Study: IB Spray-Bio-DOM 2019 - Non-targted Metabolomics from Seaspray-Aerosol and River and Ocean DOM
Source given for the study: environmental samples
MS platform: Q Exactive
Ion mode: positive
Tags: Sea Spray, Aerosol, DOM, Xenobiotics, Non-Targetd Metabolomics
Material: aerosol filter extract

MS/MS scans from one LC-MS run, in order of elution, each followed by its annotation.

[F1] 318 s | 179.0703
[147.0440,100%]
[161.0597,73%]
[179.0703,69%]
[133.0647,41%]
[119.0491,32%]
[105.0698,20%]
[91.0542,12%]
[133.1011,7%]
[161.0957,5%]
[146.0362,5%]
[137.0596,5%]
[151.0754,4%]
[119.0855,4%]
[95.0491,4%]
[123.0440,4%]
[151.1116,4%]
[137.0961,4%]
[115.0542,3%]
[M+H]+ of Coniferyl aldehyde (C10H10O3); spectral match. COc1cc(C=CC=O)ccc1O. (Benzenoids / Phenols).
Assigned peaks: 91.0542: C7H7+ benzyl/tropylium | 95.0491: C6H7O+ | 105.0698: C8H9+ | 115.0542: C9H7+ | 119.0491: C8H7O+ | 123.0440: C7H7O2+ | 133.0647: C9H9O+ | 137.0596: C8H9O2+ | 147.0440: C9H7O2+ coumaroyl acylium | 161.0597: C10H9O2+ | 179.0703: C10H11O3+ precursor

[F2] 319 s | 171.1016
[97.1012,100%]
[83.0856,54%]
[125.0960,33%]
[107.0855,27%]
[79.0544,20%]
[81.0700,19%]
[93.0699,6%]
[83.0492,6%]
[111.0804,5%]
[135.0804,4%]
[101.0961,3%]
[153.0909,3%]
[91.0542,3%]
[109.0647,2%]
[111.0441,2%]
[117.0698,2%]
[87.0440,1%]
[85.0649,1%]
Composition C9H15O3+; not identified further.
Assigned peaks: 79.0544: C6H7+ | 81.0700: C6H9+ | 83.0492: C5H7O+ | 83.0856: C6H11+ | 93.0699: C7H9+ | 97.1012: C7H13+ | 107.0855: C8H11+ | 111.0804: C7H11O+ | 125.0960: C8H13O+

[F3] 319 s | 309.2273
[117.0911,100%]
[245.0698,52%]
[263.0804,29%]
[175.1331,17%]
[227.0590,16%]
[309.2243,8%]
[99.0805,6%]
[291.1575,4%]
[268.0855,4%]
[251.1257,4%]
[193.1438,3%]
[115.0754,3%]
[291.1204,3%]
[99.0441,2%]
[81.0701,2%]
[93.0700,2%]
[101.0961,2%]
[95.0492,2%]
C15H33O6+; most likely C15H32O6 as [M+H]+. No structure assigned. Class: Organooxygen compounds.
Chance of each structure for C15H32O6 [M+H]+: OCCCOCCCOCCCOCCCOCCCO: 0.09 | PPG (5), CC(O)COC(C)COC(C)COC(C)COC(C)CO: 0.06 | other: 0.85
Assigned peaks: 99.0805: C6H11O+ | 117.0911: C6H13O2+ | 175.1331: C9H19O3+ | 309.2243: C15H33O6+ precursor

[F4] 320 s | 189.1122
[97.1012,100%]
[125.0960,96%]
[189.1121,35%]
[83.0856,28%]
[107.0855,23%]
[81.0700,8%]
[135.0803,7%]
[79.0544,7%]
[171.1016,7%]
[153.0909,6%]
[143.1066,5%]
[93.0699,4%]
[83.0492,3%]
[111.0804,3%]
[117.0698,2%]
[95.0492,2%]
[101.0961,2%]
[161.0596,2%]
Neutral formula C9H16O4 ([M+H]+); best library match Azelaic acid, SMILES O=C(O)CCCCCCCC(=O)O. Belongs to Lipids and lipid-like molecules / Fatty Acyls.
Assigned peaks: 79.0544: C6H7+ | 81.0700: C6H9+ | 83.0492: C5H7O+ | 83.0856: C6H11+ | 93.0699: C7H9+ | 97.1012: C7H13+ | 101.0961: C6H13O+ | 107.0855: C8H11+ | 111.0804: C7H11O+ | 117.0698: C9H9+ | 125.0960: C8H13O+ | 135.0803: C9H11O+ | 143.1066: C8H15O2+ | 153.0909: C9H13O2+ | 171.1016: C9H15O3+ | 189.1121: C9H17O4+ precursor

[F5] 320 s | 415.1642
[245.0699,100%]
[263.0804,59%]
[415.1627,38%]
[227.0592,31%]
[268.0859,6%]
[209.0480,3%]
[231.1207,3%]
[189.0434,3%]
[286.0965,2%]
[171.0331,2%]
Unknown.

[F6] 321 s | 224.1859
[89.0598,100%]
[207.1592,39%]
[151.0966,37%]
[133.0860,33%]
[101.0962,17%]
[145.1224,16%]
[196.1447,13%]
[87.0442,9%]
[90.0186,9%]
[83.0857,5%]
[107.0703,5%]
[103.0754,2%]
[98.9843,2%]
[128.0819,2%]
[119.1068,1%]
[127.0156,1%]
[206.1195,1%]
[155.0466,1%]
[M+NH4]+ of C10H22O4: Triethylene glycol monobutyl ether, CCCCOCCOCCOCCO. Class: Organooxygen compounds.
Chance of each structure for C10H22O4 [M+NH4]+: Triethylene glycol monobutyl ether, CCCCOCCOCCOCCO: 0.96 | other: 0.04
Assigned peaks: 83.0857: C6H11+ | 87.0442: C4H7O2+ | 89.0598: C4H9O2+ | 101.0962: C6H13O+ | 107.0703: C4H11O3+ | 145.1224: C8H17O2+ | 151.0966: C6H15O4+ | 207.1592: C10H23O4+

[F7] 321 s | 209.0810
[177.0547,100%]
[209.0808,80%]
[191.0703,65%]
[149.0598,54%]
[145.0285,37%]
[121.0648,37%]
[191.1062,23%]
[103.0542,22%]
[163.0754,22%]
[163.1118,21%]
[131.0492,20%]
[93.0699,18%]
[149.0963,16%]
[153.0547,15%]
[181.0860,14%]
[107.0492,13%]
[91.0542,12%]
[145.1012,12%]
Composition C11H13O4+; not identified further.
Assigned peaks: 91.0542: C7H7+ | 93.0699: C7H9+ | 103.0542: C8H7+ | 107.0492: C7H7O+ | 121.0648: C8H9O+ | 131.0492: C9H7O+ | 145.0285: C9H5O2+ | 149.0598: C9H9O2+ | 153.0547: C8H9O3+ | 163.0754: C10H11O2+ | 177.0547: C10H9O3+ | 181.0860: C10H13O3+ | 191.0703: C11H11O3+ | 209.0808: C11H13O4+ precursor

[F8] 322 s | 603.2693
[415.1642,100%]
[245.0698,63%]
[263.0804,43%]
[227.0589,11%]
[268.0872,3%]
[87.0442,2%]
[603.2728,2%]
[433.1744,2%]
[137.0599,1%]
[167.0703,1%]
C23H41F2N4O12+ fits the precursor and fragments; [M+H]+ of C23H40F2N4O12. Structure not assigned.
Assigned peaks: 227.0589: C5H9F2N4O4+ | 245.0698: C5H11F2N4O5+ | 263.0804: C5H13F2N4O6+ | 415.1642: C14H25F2N4O8+ | 603.2728: C23H41F2N4O12+ precursor

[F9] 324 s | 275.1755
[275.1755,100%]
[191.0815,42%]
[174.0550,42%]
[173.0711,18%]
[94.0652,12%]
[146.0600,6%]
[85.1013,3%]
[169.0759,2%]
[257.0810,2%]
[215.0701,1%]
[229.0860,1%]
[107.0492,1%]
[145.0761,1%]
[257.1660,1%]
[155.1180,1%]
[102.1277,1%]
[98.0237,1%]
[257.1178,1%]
C16H23N2O2+; most likely C16H22N2O2 as [M+H]+. No structure assigned. Class: Pyrrolidines.
Assigned peaks: 85.1013: C6H13+ | 94.0652: C6H8N+ | 146.0600: C9H8NO+ | 173.0711: C10H9N2O+ | 174.0550: C10H8NO2+ | 191.0815: C10H11N2O2+ | 275.1755: C16H23N2O2+ precursor

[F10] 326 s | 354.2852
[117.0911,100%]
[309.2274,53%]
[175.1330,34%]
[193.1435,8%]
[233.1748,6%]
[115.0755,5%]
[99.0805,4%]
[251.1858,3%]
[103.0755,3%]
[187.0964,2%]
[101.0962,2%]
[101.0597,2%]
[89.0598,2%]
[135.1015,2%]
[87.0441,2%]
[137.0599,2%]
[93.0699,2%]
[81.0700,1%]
C17H40NO6+; most likely C17H36O6 as [M+NH4]+. No structure assigned. Class: Organooxygen compounds.
Chance of each structure for C17H36O6 [M+NH4]+: CCOCC(C)OCC(C)OCC(C)OCC(C)OCC(C)O: 0.43 | CCOC(C)COC(C)COC(C)COC(C)COC(C)CO: 0.11 | CCOCCCOCCCOCCCOCCCOCCCO (in silico): 0.03 | other: 0.43
Assigned peaks: 99.0805: C6H11O+ | 115.0755: C6H11O2+ | 117.0911: C6H13O2+ | 175.1330: C9H19O3+ | 193.1435: C9H21O4+ | 309.2274: C15H33O6+

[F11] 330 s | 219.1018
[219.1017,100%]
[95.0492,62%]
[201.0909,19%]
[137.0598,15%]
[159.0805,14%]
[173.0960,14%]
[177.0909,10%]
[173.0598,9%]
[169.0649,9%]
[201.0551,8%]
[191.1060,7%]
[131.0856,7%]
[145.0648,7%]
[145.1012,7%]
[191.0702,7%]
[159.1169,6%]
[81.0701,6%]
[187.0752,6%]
Composition C13H15O3+; not identified further.
Assigned peaks: 81.0701: C6H9+ | 95.0492: C6H7O+ | 131.0856: C10H11+ | 137.0598: C8H9O2+ | 145.0648: C10H9O+ | 145.1012: C11H13+ | 159.0805: C11H11O+ | 169.0649: C12H9O+ | 173.0598: C11H9O2+ | 173.0960: C12H13O+ | 177.0909: C11H13O2+ | 187.0752: C12H11O2+ | 191.0702: C11H11O3+ | 191.1060: C12H15O2+ | 201.0909: C13H13O2+ | 219.1017: C13H15O3+ precursor

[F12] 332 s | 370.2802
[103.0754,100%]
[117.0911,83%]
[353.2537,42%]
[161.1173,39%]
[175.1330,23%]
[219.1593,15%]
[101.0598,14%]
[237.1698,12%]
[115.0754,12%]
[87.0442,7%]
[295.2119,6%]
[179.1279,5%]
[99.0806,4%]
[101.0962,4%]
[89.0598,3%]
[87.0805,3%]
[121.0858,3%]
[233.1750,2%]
C17H40NO7+; most likely C17H36O7 as [M+NH4]+. No structure assigned. Class: Organooxygen compounds.
Chance of each structure for C17H36O7 [M+NH4]+: CC(O)COC(C)COC(C)COC(C)COC(C)COCCO (in silico): 0.07 | OCCCOCCCOCCCOCCCOCCOCCCO (in silico): 0.03 | other: 0.90
Assigned peaks: 87.0442: C4H7O2+ | 99.0806: C6H11O+ | 101.0598: C5H9O2+ | 103.0754: C5H11O2+ | 115.0754: C6H11O2+ | 117.0911: C6H13O2+ | 161.1173: C8H17O3+ | 175.1330: C9H19O3+ | 179.1279: C8H19O4+ | 237.1698: C11H25O5+ | 295.2119: C14H31O6+ | 353.2537: C17H37O7+
